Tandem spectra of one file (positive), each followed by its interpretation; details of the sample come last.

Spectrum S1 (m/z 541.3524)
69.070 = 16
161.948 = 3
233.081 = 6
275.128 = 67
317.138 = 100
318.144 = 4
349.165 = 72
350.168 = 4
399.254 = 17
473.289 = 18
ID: Ion C33H49O6+, likely [M+H]+ of C33H48O6; structure open. It comes off at 19.2 min.
Chance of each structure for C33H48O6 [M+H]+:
- C=C(C)C(CC=C(C)C)CC1(CC=C(C)C)C(=O)C(C(CCC)CC(=O)OC)=C(O)C2=C1OC(C)C(C)C2=O: 0.12
- C=C(C)C1CC(CC2(CC=C(C)C)C(=O)C(C(CCC)CC(=O)OC)=C3OC(C)C(C)C(=O)C3=C2O)C1(C)C (in silico): 0.03
- C=C(C)CCC(CC1(CC=C(C)C)C(=O)C(C(CCC)CC(=O)OC)=C2OC(C)C(C)C(=O)C2=C1O)C(=C)C (in silico): 0.03
- not listed: 0.82

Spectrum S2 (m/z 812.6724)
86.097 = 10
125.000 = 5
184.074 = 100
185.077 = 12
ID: Unassigned. It comes off at 19.3 min.

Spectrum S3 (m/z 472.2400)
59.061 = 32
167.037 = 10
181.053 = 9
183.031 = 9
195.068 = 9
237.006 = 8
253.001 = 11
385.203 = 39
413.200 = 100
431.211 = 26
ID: Unknown. It comes off at 19.3 min.

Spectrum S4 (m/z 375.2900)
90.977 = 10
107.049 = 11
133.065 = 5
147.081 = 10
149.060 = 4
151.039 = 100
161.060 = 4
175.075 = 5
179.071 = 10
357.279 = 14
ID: Composition C24H39O3+; not identified further. Likely class: Benzene and substituted derivatives. It comes off at 19.4 min.
Chance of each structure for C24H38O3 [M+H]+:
- 6-((Z)-pentadec-8-en-1-yl)salicylic acid, CCCCCCCCC=CCCCCCCCc1cccc(O)c1C(=O)O: 0.27
- not listed: 0.73

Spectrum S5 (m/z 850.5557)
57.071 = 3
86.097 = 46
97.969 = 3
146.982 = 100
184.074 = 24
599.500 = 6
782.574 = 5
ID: No confident match or formula. It comes off at 19.4 min.

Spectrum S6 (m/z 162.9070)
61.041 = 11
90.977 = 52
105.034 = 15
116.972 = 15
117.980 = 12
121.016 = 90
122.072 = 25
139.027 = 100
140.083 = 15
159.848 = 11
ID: Unknown. It comes off at 19.5 min.

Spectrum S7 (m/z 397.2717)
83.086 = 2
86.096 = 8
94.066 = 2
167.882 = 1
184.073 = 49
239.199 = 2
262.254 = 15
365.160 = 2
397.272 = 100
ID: No confident match or formula. It comes off at 19.5 min.

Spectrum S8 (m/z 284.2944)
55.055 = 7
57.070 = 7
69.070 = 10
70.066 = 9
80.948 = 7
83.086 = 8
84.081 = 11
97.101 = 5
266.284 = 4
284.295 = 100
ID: Ion C18H38NO+, likely [M+H]+ of C18H37NO; structure open. It comes off at 19.5 min.
Chance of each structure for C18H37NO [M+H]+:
- N-octadecylidenehydroxylamine, CCCCCCCCCCCCCCCCCC=NO: 0.18
- not listed: 0.82

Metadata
MS platform: Q-Exactive plus
Method: MS1 resolution 35K, TOP4
Run type: standard
Dose: concentration level 1
Material: NIH standard mixture
Dataset: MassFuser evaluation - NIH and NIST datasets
